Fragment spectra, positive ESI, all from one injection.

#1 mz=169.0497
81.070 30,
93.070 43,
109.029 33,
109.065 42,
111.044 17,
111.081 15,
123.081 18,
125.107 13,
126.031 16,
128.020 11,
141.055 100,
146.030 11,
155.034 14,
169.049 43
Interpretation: C8H9O4+; most likely C8H8O4 as [M+H]+. No structure assigned. Retention 2.0 min.
Peak assignments: 81.070 C6H9+ (loss of C2O4) | 109.029 C6H5O2+ (loss of C2H4O2) | 111.044 C6H7O2+ (loss of C2H2O2) | 126.031 C6H6O3+• | 141.055 C7H9O3+ (loss of CO) | 155.034 C7H7O4+ (loss of CH2) | 169.049 C8H9O4+ (precursor)
Chance of each structure for C8H8O4 [M+H]+: 2,6-Dimethoxyquinone, COC1=CC(=O)C=C(OC)C1=O: 0.18 | 2,5-Dimethoxy-1,4-benzoquinone, COC1=CC(=O)C(OC)=CC1=O: 0.14 | 4,5-dimethoxycyclohexa-3,5-diene-1,2-dione, COC1=CC(=O)C(=O)C=C1OC: 0.05 | 3,5-dimethoxycyclohexa-3,5-diene-1,2-dione, COC1=CC(=O)C(=O)C(OC)=C1: 0.04 | not listed: 0.59

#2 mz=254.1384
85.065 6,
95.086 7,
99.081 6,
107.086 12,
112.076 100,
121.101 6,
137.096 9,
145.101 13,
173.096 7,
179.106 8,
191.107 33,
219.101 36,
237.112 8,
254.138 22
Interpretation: Composition C13H20NO4+; not identified further. Retention 3.5 min.
Peak assignments: 85.065 C5H9O+ | 95.086 C7H11+ | 99.081 C6H11O+ | 107.086 C8H11+ | 121.101 C9H13+ | 137.096 C9H13O+ | 145.101 C11H13+ | 173.096 C12H13O+ (loss of CH7NO3) | 179.106 C11H15O2+ (loss of C2H5NO2) | 191.107 C12H15O2+ (loss of CH5NO2) | 219.101 C13H15O3+ (loss of H2O + NH3) | 237.112 C13H17O4+ (loss of NH3) | 254.138 C13H20NO4+ (precursor)

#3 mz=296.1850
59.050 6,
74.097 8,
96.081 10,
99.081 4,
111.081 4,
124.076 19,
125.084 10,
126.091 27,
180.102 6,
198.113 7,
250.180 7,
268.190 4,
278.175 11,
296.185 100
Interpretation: Composition C16H26NO4+; not identified further. Retention 2.7 min.
Peak assignments: 59.050 C3H7O+ | 74.097 C4H12N+ | 96.081 C6H10N+ | 99.081 C6H11O+ | 111.081 C7H11O+ | 124.076 C7H10NO+ | 126.091 C7H12NO+ | 180.102 C10H14NO2+ | 198.113 C10H16NO3+ (loss of C6H10O) | 250.180 C15H24NO2+ (loss of CH2O2) | 278.175 C16H24NO3+ (loss of H2O) | 296.185 C16H26NO4+ (precursor)

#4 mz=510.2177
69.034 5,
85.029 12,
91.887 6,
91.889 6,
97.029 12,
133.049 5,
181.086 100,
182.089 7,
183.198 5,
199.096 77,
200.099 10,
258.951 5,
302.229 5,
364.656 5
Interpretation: C21H36NO13+; most likely C21H32O13 as [M+NH4]+. No structure assigned. Retention 1.5 min.
Peak assignments: 69.034 C4H5O+ | 85.029 C4H5O2+ | 97.029 C5H5O2+ | 133.049 C5H9O4+ | 181.086 C10H13O3+ | 199.096 C10H15O4+

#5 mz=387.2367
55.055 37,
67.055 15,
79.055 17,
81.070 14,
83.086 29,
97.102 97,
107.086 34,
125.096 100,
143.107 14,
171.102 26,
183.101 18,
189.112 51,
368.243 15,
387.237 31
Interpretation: Composition C20H35O7+; not identified further. Retention 3.9 min.
Peak assignments: 55.055 C4H7+ | 67.055 C5H7+ | 79.055 C6H7+ | 81.070 C6H9+ | 83.086 C6H11+ | 97.102 C7H13+ | 107.086 C8H11+ | 125.096 C8H13O+ | 143.107 C8H15O2+ | 171.102 C9H15O3+ | 183.101 C10H15O3+ | 189.112 C9H17O4+ | 387.237 C20H35O7+ (precursor)

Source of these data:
Organism: Homo sapiens
MS platform: Q Exactive
Study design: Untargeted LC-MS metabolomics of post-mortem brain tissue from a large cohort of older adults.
Sample: material: brain tissue
Project: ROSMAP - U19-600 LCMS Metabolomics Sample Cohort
Keywords: brain
